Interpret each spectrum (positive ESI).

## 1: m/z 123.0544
78.0331 = 12 = C5H4N+ (CH3NO lost) | 80.0494 = 56 = C5H6N+ (HNCO lost) | 96.0436 = 20 = C5H6NO+ (HCN lost) | 106.0260 = 5 | 123.0551 = 100 = C6H7N2O+ (precursor).
Best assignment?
C6H6N2O, seen as [M+H]+; assigned to Nicotinamide, NC(=O)c1cccnc1. Class: Pyridines and derivatives. Eluted at 119 s.
Candidates for C6H6N2O [M+H]+, with the chance of each: Nicotinamide, NC(=O)c1cccnc1, p=0.90 | not listed, p=0.10

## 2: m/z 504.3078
79.0540 = 99 = C6H7+ | 81.0683 = 77 = C6H9+ | 83.0842 = 23 = C6H11+ | 84.0827 = 13 | 91.0537 = 81 = C7H7+ | 93.0681 = 100 = C7H9+ | 95.0472 = 26 = C6H7O+ | 95.0852 = 59 = C7H11+ | 97.0639 = 33 = C6H9O+ | 98.9832 = 19 = H4O4P+ | 105.0428 = 30 | 105.0685 = 24 = C8H9+ | 107.0844 = 31 = C8H11+ | 109.0982 = 17 | 117.0681 = 15 = C9H9+ | 121.0992 = 36 = C9H13+ | 123.0791 = 18 = C8H11O+ | 131.0852 = 19 = C10H11+ | 135.1170 = 30 = C10H15+ | 204.1204 = 13 = C9H18NO4+ | 332.2961 = 23 = C22H38NO+ | 363.2887 = 99 = C23H39O3+.
What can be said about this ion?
Lipid: LPE 20:3 (C25H46NO7P, [M+H]+). Double-bond position and branching are not determined. Eluted at 179 s.

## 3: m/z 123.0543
78.0309 = 11 | 80.0482 = 68 = C5H6N+ (HNCO lost) | 81.0505 = 7 | 82.0724 = 3 | 96.0440 = 27 = C5H6NO+ (HCN lost) | 106.0256 = 12 | 123.0546 = 100 = C6H7N2O+ (precursor).
Identity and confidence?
C6H6N2O, seen as [M+H]+; assigned to Nicotinamide, NC(=O)c1cccnc1. Class: Pyridines and derivatives. Eluted at 110 s.
Candidates for C6H6N2O [M+H]+, with the chance of each: Nicotinamide, NC(=O)c1cccnc1, p=0.90 | not listed, p=0.10

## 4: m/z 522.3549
86.0953 = 72 = C5H12N+ | 98.9842 = 8 = H4O4P+ | 104.1062 = 46 = C5H14NO+ | 124.9987 = 58 | 184.0725 = 100 | 185.0769 = 8 | 522.3547 = 16 = C26H53NO7P+ (precursor).
Which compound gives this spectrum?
Fragments are those of a lysophosphatidylcholine. Mass fits LPC 18:1, C26H52NO7P, as [M+H]+. The chain is known only by its carbons and double bonds. Eluted at 183 s.

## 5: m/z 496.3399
86.0959 = 44 = C5H12N+ | 98.9845 = 5 = H4O4P+ | 104.1067 = 7 = C5H14NO+ | 124.9991 = 37 | 184.0730 = 100 | 185.0749 = 5 | 496.3395 = 7 = C24H51NO7P+ (precursor).
Identity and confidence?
Level 3: LPC 16:0 | C24H50NO7P | [M+H]+. Eluted at 176 s.

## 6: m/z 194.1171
79.0545 = 4 = C6H7+ | 89.0378 = 5 = C7H5+ | 107.0487 = 63 = C7H7O+ (C4H9NO lost) | 135.0436 = 100 = C8H7O2+ (C3H9N lost) | 136.0434 = 6 | 194.1180 = 25 = C11H16NO2+ (precursor).
Which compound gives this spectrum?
Composition C11H16NO2+; not identified further. Eluted at 131 s.
Candidates, with the chance of each: (4-carboxyphenyl)methyl-trimethylazanium, C[N+](C)(C)Cc1ccc(C(=O)O)cc1 as [M]+, p=0.14 | 2-phenyl-2-(trimethylazaniumyl)acetate, C[N+](C)(C)C(C(=O)[O-])c1ccccc1 as [M+H]+, p=0.03 | C[N+](C)(C)CC(=O)c1ccc(O)cc1 as [M]+ (in silico), p=0.03 | not listed, p=0.80

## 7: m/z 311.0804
80.0484 = 23 = C5H6N+ | 82.0282 = 10 = C4H4NO+ | 92.0487 = 86 = C6H6N+ | 95.0829 = 7 | 108.0417 = 53 | 110.0598 = 23 = C6H8NO+ | 120.0548 = 16 = C6H6N3+ | 125.0564 = 7 = C2H9N2O4+ | 127.0466 = 18 | 141.0529 = 11 = C7H9O3+ | 145.0617 = 6 | 154.0590 = 23 = C6H8N3O2+ | 155.0710 = 16 = C8H11O3+ | 156.0126 = 28 | 156.0760 = 100 = C6H10N3O2+ | 172.0443 = 9 | 173.0574 = 15 | 174.9284 = 6 | 190.0572 = 6 | 218.0207 = 7 = C6H8N3O4S+ (C6H7N lost) | 247.2449 = 6 | 311.0801 = 36 = C12H15N4O4S+ (precursor).
Identity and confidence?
C12H14N4O4S, [M+H]+: Sulfadimethoxine or an isomer (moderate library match). COc1cc(NS(=O)(=O)c2ccc(N)cc2)nc(OC)n1. Belongs to Benzene and substituted derivatives. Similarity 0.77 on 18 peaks. Eluted at 184 s.

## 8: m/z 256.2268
79.0543 = 19 = C6H7+ | 81.0700 = 77 = C6H9+ | 82.0713 = 17 | 83.0865 = 20 = C6H11+ | 91.0541 = 19 = C7H7+ | 93.9493 = 10 | 95.0856 = 100 = C7H11+ | 97.0991 = 14 = C7H13+ | 100.0762 = 10 = C5H10NO+ | 105.0422 = 17 | 109.1003 = 11 = C8H13+ | 121.1020 = 12 = C9H13+ | 123.0788 = 15 = C8H11O+ | 133.0709 = 13 | 135.0052 = 12 | 135.0819 = 17 | 139.1077 = 11 | 171.1234 = 11 | 184.0746 = 20 | 196.0833 = 13 | 213.0394 = 11 | 239.2001 = 11 = C15H27O2+ (NH3 lost).
Identity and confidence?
Composition C15H30NO2+; not identified further. Eluted at 168 s.

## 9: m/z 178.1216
79.0549 = 7 = C6H7+ (C5H9NO lost) | 81.0706 = 7 = C6H9+ (C5H7NO lost) | 90.9484 = 10 | 91.0536 = 100 = C7H7+ (C4H9NO lost) | 92.0579 = 11 | 97.0645 = 8 = C6H9O+ (C5H7N lost) | 105.0009 = 4 | 105.0669 = 5 | 107.0646 = 7 | 114.9628 = 6 | 119.0479 = 26 = C8H7O+ (C3H9N lost) | 120.0515 = 7 | 121.0866 = 9 | 135.1049 = 22 | 147.0000 = 5.
Which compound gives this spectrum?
Composition C11H16NO+; not identified further. Eluted at 135 s.
Candidates for C11H16NO [M]+, with the chance of each: (2-formylphenyl)methyl-trimethylazanium, C[N+](C)(C)Cc1ccccc1C=O, p=0.38 | (4-formylphenyl)methyl-trimethylazanium, C[N+](C)(C)Cc1ccc(C=O)cc1, p=0.25 | trimethyl-(2-oxo-1-phenylethyl)azanium, C[N+](C)(C)C(C=O)c1ccccc1, p=0.05 | trimethyl(phenacyl)azanium, C[N+](C)(C)CC(=O)c1ccccc1, p=0.05 | not listed, p=0.27

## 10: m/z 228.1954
79.0533 = 65 = C6H7+ | 80.0595 = 9 | 81.0699 = 92 = C6H9+ | 82.0718 = 5 | 83.0833 = 17 | 86.0623 = 6 | 91.0530 = 18 = C7H7+ | 93.0720 = 15 | 95.0843 = 100 = C7H11+ | 96.0889 = 8 | 97.1009 = 6 = C7H13+ | 105.0431 = 19 | 105.0684 = 9 = C8H9+ | 107.0871 = 16 | 109.1000 = 27 = C8H13+ | 113.0671 = 7 | 119.0870 = 11 | 121.1024 = 6 | 147.1165 = 5 = C11H15+ (C2H11NO2 lost) | 151.1097 = 7 = C10H15O+ (C3H11NO lost) | 175.1483 = 24 = C13H19+ (2 H2O + NH3 lost) | 211.1669 = 11 = C13H23O2+ (NH3 lost).
Annotation?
Composition C13H26NO2+; not identified further. Eluted at 159 s.

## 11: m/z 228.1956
79.0535 = 29 = C6H7+ | 80.0632 = 7 | 81.0696 = 94 = C6H9+ | 82.0732 = 7 | 83.0848 = 16 = C6H11+ | 85.0638 = 6 = C5H9O+ | 91.0526 = 11 = C7H7+ | 93.0693 = 26 = C7H9+ | 95.0476 = 6 = C6H7O+ | 95.0847 = 100 = C7H11+ | 96.0855 = 7 | 97.0634 = 5 = C6H9O+ | 97.1006 = 8 = C7H13+ | 105.0435 = 8 | 105.0691 = 8 = C8H9+ | 107.0835 = 6 = C8H11+ | 109.1007 = 29 = C8H13+ | 123.0797 = 6 = C8H11O+ | 175.1487 = 26 = C13H19+ (2 H2O + NH3 lost) | 193.1551 = 15 | 211.1680 = 8 = C13H23O2+ (NH3 lost) | 228.1974 = 37.
What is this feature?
Composition C13H26NO2+; not identified further. Eluted at 155 s.

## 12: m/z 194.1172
79.0530 = 18 = C6H7+ | 107.0489 = 94 = C7H7O+ (C4H9NO lost) | 135.0427 = 100 = C8H7O2+ (C3H9N lost) | 136.0485 = 14 | 164.9823 = 5 | 194.1189 = 42.
Which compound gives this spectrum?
Composition C11H16NO2+; not identified further. Eluted at 130 s.
Candidates, with the chance of each: (4-carboxyphenyl)methyl-trimethylazanium, C[N+](C)(C)Cc1ccc(C(=O)O)cc1 as [M]+, p=0.14 | 2-phenyl-2-(trimethylazaniumyl)acetate, C[N+](C)(C)C(C(=O)[O-])c1ccccc1 as [M+H]+, p=0.03 | C[N+](C)(C)CC(=O)c1ccc(O)cc1 as [M]+ (in silico), p=0.03 | not listed, p=0.80

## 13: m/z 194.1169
74.9319 = 5 | 79.0541 = 6 = C6H7+ | 95.0766 = 5 | 105.0471 = 4 | 107.0490 = 74 = C7H7O+ (C4H9NO lost) | 135.0429 = 100 = C8H7O2+ (C3H9N lost) | 136.0473 = 6 | 148.1111 = 7 = C10H14N+ (CH2O2 lost) | 161.0503 = 4 | 166.9417 = 4 | 194.1160 = 40 = C11H16NO2+ (precursor).
What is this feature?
Composition C11H16NO2+; not identified further. Eluted at 132 s.
Candidates, with the chance of each: (4-carboxyphenyl)methyl-trimethylazanium, C[N+](C)(C)Cc1ccc(C(=O)O)cc1 as [M]+, p=0.14 | 2-phenyl-2-(trimethylazaniumyl)acetate, C[N+](C)(C)C(C(=O)[O-])c1ccccc1 as [M+H]+, p=0.03 | C[N+](C)(C)CC(=O)c1ccc(O)cc1 as [M]+ (in silico), p=0.03 | not listed, p=0.80

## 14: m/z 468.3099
86.0955 = 39 = C5H12N+ | 98.9831 = 12 = H4O4P+ | 104.1041 = 5 | 124.9993 = 42 | 184.0731 = 100 | 185.0794 = 4 | 468.3094 = 7 = C22H47NO7P+ (precursor).
Identity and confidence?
Tentative: LPC 14:0 (C22H46NO7P, [M+H]+). The spectrum gives chain length, not branching or attachment site. (lysophosphatidylcholine). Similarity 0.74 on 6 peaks. Eluted at 164 s.

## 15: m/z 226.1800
79.0521 = 51 = C6H7+ | 81.0694 = 44 = C6H9+ | 82.0732 = 12 | 83.0840 = 31 = C6H11+ | 91.0538 = 27 = C7H7+ | 93.0712 = 36 | 95.0841 = 48 = C7H11+ | 97.0630 = 16 = C6H9O+ | 97.0999 = 21 = C7H13+ | 107.0821 = 22 | 109.0959 = 12 | 111.0803 = 15 = C7H11O+ | 119.0595 = 13 | 121.1014 = 29 = C9H13+ | 123.0817 = 9 | 125.0962 = 18 = C8H13O+ | 163.1468 = 29 = C12H19+ (CH5NO2 lost) | 173.1304 = 19 = C13H17+ (2 H2O + NH3 lost) | 180.1737 = 48 = C12H22N+ (CH2O2 lost) | 181.1580 = 17 = C12H21O+ (CH3NO lost) | 198.1836 = 35 = C12H24NO+ (CO lost) | 226.1792 = 100 = C13H24NO2+ (precursor).
Annotation?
Composition C13H24NO2+; not identified further. Eluted at 150 s.

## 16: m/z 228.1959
78.0353 = 9 | 79.0514 = 16 | 81.0689 = 83 = C6H9+ | 83.0852 = 16 = C6H11+ | 86.0596 = 8 = C4H8NO+ | 91.0537 = 13 = C7H7+ | 93.0711 = 16 | 94.0710 = 10 | 95.0855 = 100 = C7H11+ | 109.1022 = 29 | 111.0393 = 9 | 113.0960 = 8 = C7H13O+ | 118.9680 = 9 | 119.0834 = 15 = C9H11+ | 133.0250 = 8 | 139.1190 = 9 | 147.1172 = 19 = C11H15+ (C2H11NO2 lost) | 151.1493 = 17 | 175.1482 = 12 = C13H19+ (2 H2O + NH3 lost) | 193.1586 = 12 = C13H21O+ (H2O + NH3 lost) | 209.1499 = 8 | 228.1970 = 35 = C13H26NO2+ (precursor).
Identity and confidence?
Composition C13H26NO2+; not identified further. Eluted at 154 s.

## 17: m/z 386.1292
91.0531 = 7 = C7H7+ | 92.0490 = 7 = C6H6N+ | 97.0642 = 5 = C6H9O+ | 106.0640 = 10 = C7H8N+ | 108.0429 = 14 = C6H6NO+ | 109.0392 = 4 = C5H5N2O+ | 110.0360 = 5 | 110.0594 = 5 = C6H8NO+ | 133.0749 = 7 = C8H9N2+ | 137.0082 = 6 = C4HN4O2+ | 147.0873 = 5 = C4H11N4O2+ | 156.0118 = 6 = C6H6NO2S+ | 156.9998 = 4 | 162.1031 = 7 | 171.0138 = 10 | 214.0845 = 17 = C13H12NO2+ | 215.0939 = 15 = C8H15N4OS+ | 229.1081 = 100 | 230.1145 = 30 | 231.1235 = 27 = C12H15N4O+ | 293.0723 = 5 = C17H13N2OS+ (CH7N3O2 lost) | 386.1278 = 47 = C18H20N5O3S+ (precursor).
Annotation?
C18H20N5O3S+; most likely C18H19N5O3S as [M+H]+. No structure assigned. Eluted at 161 s.
Candidates for C18H19N5O3S [M+H]+, with the chance of each: COc1cc(NS(=O)(=O)c2ccc(N)cc2)nc(N(C)c2ccccc2)n1 (in silico), p=0.10 | not listed, p=0.90

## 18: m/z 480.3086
79.0540 = 8 = C6H7+ | 81.0688 = 20 = C6H9+ | 83.0849 = 18 = C6H11+ | 93.0695 = 13 = C7H9+ | 95.0853 = 12 = C7H11+ | 97.1003 = 9 = C7H13+ | 107.0838 = 6 = C8H11+ | 109.1006 = 5 = C8H13+ | 121.0998 = 5 = C9H13+ | 135.1179 = 6 | 149.1318 = 4 = C11H17+ | 308.2932 = 8 = C20H38NO+ | 337.2745 = 4 = C21H37O3+ | 339.2896 = 100 = C21H39O3+ | 340.2905 = 19 | 480.3104 = 5 = C23H47NO7P+ (precursor).
Best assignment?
lysophosphatidylethanolamine; LPE 18:1; C23H46NO7P; [M+H]+. The chain is known only by its carbons and double bonds. Eluted at 176 s.

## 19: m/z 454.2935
81.0684 = 10 = C6H9+ | 83.0352 = 6 | 86.0966 = 12 | 95.0829 = 12 | 97.0633 = 7 = C6H9O+ | 98.9836 = 7 = H4O4P+ | 102.0524 = 8 | 107.0872 = 7 | 109.0984 = 10 | 111.0669 = 5 | 123.0788 = 10 = C8H11O+ | 155.0811 = 6 = C5H16O3P+ | 167.0802 = 7 | 168.1496 = 6 | 177.0878 = 6 | 220.0828 = 6 | 237.1541 = 5 | 257.2486 = 6 = C16H33O2+ | 267.0472 = 5 | 313.2742 = 100 = C19H37O3+ | 314.2769 = 16 | 451.2701 = 5.
What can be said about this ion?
Fragments are those of a lysophosphatidylethanolamine. Mass fits LPE 16:0, C21H44NO7P, as [M+H]+. Eluted at 174 s.

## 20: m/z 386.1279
79.0533 = 4 = C6H7+ | 91.0539 = 4 = C7H7+ | 92.0487 = 13 = C6H6N+ | 93.0554 = 4 = C3H9O3+ | 97.0637 = 5 = C6H9O+ | 106.0636 = 15 = C7H8N+ | 108.0438 = 11 = C6H6NO+ | 110.0352 = 5 = C4H4N3O+ | 110.0598 = 5 = C6H8NO+ | 123.0809 = 9 = C8H11O+ | 125.0567 = 11 | 133.0743 = 8 = C8H9N2+ | 153.0779 = 6 | 162.1005 = 4 = C9H12N3+ | 171.0134 = 21 | 214.0839 = 15 = C13H12NO2+ | 215.0933 = 11 | 229.1076 = 100 = C12H13N4O+ | 230.1136 = 26 | 231.1238 = 23 = C12H15N4O+ | 386.1286 = 50 = C18H20N5O3S+ (precursor).
Identity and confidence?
C18H20N5O3S+; most likely C18H19N5O3S as [M+H]+. No structure assigned. Eluted at 162 s.

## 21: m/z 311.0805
80.0482 = 8 = C5H6N+ | 81.0695 = 11 | 82.0287 = 8 = C4H4NO+ | 92.0490 = 90 = C6H6N+ | 93.0531 = 11 | 108.0433 = 92 = C6H6NO+ | 109.0549 = 11 | 110.0329 = 21 | 110.0588 = 20 | 123.0785 = 16 | 135.0846 = 9 | 141.0524 = 15 | 154.0606 = 47 = C6H8N3O2+ | 156.0107 = 16 = C6H6NO2S+ | 156.0771 = 100 | 157.0124 = 11 | 157.0791 = 16 | 173.0574 = 41 | 206.1077 = 8 | 218.0248 = 13 = C11H8NO2S+ (CH7N3O2 lost) | 228.1130 = 8 | 311.0798 = 30 = C12H15N4O4S+ (precursor).
What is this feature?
Level 3: C12H14N4O4S | [M+H]+ | Sulfadimethoxine or isomer | COc1cc(NS(=O)(=O)c2ccc(N)cc2)nc(OC)n1. (Benzenoids > Benzene and substituted derivatives). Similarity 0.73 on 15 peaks. Eluted at 181 s.

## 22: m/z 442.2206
81.0698 = 6 = C6H9+ | 86.0959 = 50 = C5H12N+ | 95.0845 = 4 = C7H11+ | 98.9832 = 9 = H4O4P+ | 104.1062 = 27 = C5H14NO+ | 124.9985 = 49 | 184.0732 = 100 | 185.0741 = 9 | 440.2412 = 17 | 442.2197 = 5 = C18H37NO9P+ (precursor).
What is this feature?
C18H37NO9P+; most likely C18H36NO9P as [M+H]+. No structure assigned. Class: Glycerophospholipids. Eluted at 142 s.

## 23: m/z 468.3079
86.0956 = 80 = C5H12N+ | 98.9830 = 11 = H4O4P+ | 104.1063 = 37 = C5H14NO+ | 123.0797 = 5 = C8H11O+ | 124.9987 = 65 | 143.0090 = 6 = C2H8O5P+ | 184.0725 = 100 | 285.2419 = 4 = C17H33O3+ | 468.3077 = 18 = C22H47NO7P+ (precursor).
Best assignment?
Fragments are those of a lysophosphatidylcholine. Mass fits LPC 14:0, C22H46NO7P, as [M+H]+. Eluted at 166 s.

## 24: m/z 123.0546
78.0347 = 12 = C5H4N+ (CH3NO lost) | 80.0489 = 67 = C5H6N+ (HNCO lost) | 96.0440 = 19 = C5H6NO+ (HCN lost) | 106.0258 = 3 | 123.0554 = 100 = C6H7N2O+ (precursor).
Identity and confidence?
C6H6N2O, seen as [M+H]+; assigned to Nicotinamide, NC(=O)c1cccnc1. Class: Pyridines and derivatives. Eluted at 128 s.
Candidates for C6H6N2O [M+H]+, with the chance of each: Nicotinamide, NC(=O)c1cccnc1, p=0.91 | not listed, p=0.09

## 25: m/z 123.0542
78.0329 = 18 = C5H4N+ (CH3NO lost) | 80.0482 = 78 = C5H6N+ (HNCO lost) | 81.0511 = 4 | 96.0440 = 25 = C5H6NO+ (HCN lost) | 123.0544 = 100 = C6H7N2O+ (precursor).
Which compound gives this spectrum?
C6H6N2O, seen as [M+H]+; assigned to Nicotinamide, NC(=O)c1cccnc1. Class: Pyridines and derivatives. Eluted at 111 s.
Candidates for C6H6N2O [M+H]+, with the chance of each: Nicotinamide, NC(=O)c1cccnc1, p=0.91 | not listed, p=0.09

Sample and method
Listed for the study as a whole: Mus musculus, Trypanosoma cruzi
Mass spectrometer: maXis
Study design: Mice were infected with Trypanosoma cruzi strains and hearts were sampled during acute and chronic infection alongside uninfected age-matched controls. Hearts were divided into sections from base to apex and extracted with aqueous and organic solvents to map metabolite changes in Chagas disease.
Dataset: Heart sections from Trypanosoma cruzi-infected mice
